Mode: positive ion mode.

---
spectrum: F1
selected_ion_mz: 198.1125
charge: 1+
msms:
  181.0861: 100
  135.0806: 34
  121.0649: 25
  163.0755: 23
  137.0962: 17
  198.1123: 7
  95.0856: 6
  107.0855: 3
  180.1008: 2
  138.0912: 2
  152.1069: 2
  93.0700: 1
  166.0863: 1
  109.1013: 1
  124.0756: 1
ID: Composition C10H16NO3+; not identified further. tR 4.1 min.
Peaks:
  m/z 95.0856 C7H11+
  m/z 121.0649 C8H9O+
  m/z 135.0806 C9H11O+
  m/z 137.0962 C9H13O+
  m/z 163.0755 C10H11O2+
  m/z 181.0861 C10H13O3+
  m/z 198.1123 precursor

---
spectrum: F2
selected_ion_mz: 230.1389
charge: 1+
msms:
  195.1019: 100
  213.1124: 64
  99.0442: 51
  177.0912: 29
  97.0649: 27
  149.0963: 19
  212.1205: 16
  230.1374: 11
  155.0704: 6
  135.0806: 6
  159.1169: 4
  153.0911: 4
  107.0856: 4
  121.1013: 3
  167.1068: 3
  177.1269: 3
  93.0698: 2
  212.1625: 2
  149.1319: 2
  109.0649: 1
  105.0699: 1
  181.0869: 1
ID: Composition C11H20NO4+; not identified further. Likely class: Lactones. tR 4.1 min.
Peaks:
  m/z 97.0649 C6H9O+
  m/z 99.0442 C5H7O2+
  m/z 107.0856 C8H11+
  m/z 135.0806 C9H11O+
  m/z 149.0963 C10H13O+
  m/z 153.0911 C9H13O2+
  m/z 155.0704 C8H11O3+
  m/z 177.0912 C11H13O2+
  m/z 195.1019 C11H15O3+
  m/z 213.1124 C11H17O4+
  m/z 230.1374 precursor

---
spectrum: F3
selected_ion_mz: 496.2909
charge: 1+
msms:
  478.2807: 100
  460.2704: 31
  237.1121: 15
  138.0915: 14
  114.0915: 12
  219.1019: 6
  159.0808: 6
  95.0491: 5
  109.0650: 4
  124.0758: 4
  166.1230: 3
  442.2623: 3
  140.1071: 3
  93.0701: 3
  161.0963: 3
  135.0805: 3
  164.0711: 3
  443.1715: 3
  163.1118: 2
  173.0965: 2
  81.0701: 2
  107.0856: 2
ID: Composition C26H42NO8+; not identified further. tR 4.1 min.
Peaks:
  m/z 95.0491 C6H7O+
  m/z 114.0915 C6H12NO+
  m/z 138.0915 C8H12NO+
  m/z 159.0808 C11H11O+
  m/z 219.1019 C13H15O3+
  m/z 237.1121 C13H17O4+
  m/z 460.2704 C26H38NO6+
  m/z 478.2807 C26H40NO7+

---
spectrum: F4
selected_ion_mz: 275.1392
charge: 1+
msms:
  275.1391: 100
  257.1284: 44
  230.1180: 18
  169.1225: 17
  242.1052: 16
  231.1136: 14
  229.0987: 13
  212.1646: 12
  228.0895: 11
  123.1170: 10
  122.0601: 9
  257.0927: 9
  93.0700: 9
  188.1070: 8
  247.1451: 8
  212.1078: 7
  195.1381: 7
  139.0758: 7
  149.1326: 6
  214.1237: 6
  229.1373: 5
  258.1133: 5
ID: Composition C15H19N2O3+; not identified further. tR 4.1 min.
Peaks:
  m/z 93.0700 C7H9+
  m/z 122.0601 C7H8NO+
  m/z 123.1170 C9H15+
  m/z 139.0758 C8H11O2+
  m/z 149.1326 C11H17+
  m/z 188.1070 C12H14NO+
  m/z 212.1078 C14H14NO+
  m/z 214.1237 C14H16NO+
  m/z 228.0895 C13H12N2O2+•
  m/z 230.1180 C14H16NO2+
  m/z 231.1136 C13H15N2O2+
  m/z 242.1052 C14H14N2O2+•
  m/z 247.1451 C14H19N2O2+
  m/z 257.1284 C15H17N2O2+
  m/z 258.1133 C15H16NO3+
  m/z 275.1391 precursor

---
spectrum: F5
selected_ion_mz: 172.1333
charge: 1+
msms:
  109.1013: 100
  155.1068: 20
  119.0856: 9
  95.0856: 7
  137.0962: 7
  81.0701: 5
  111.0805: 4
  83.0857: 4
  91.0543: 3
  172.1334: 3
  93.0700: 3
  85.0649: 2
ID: Likely formula C9H14O2 ([M+NH4]+, ion C9H18NO2+). tR 4.1 min.
Peaks:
  m/z 81.0701 C6H9+
  m/z 83.0857 C6H11+
  m/z 95.0856 C7H11+
  m/z 109.1013 C8H13+
  m/z 111.0805 C7H11O+
  m/z 119.0856 C9H11+
  m/z 137.0962 C9H13O+
  m/z 155.1068 C9H15O2+
  m/z 172.1334 precursor

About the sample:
Source given for the study: Ocean Environmental Samples
Instrument: Q Exactive
Method: Q Exactive
Data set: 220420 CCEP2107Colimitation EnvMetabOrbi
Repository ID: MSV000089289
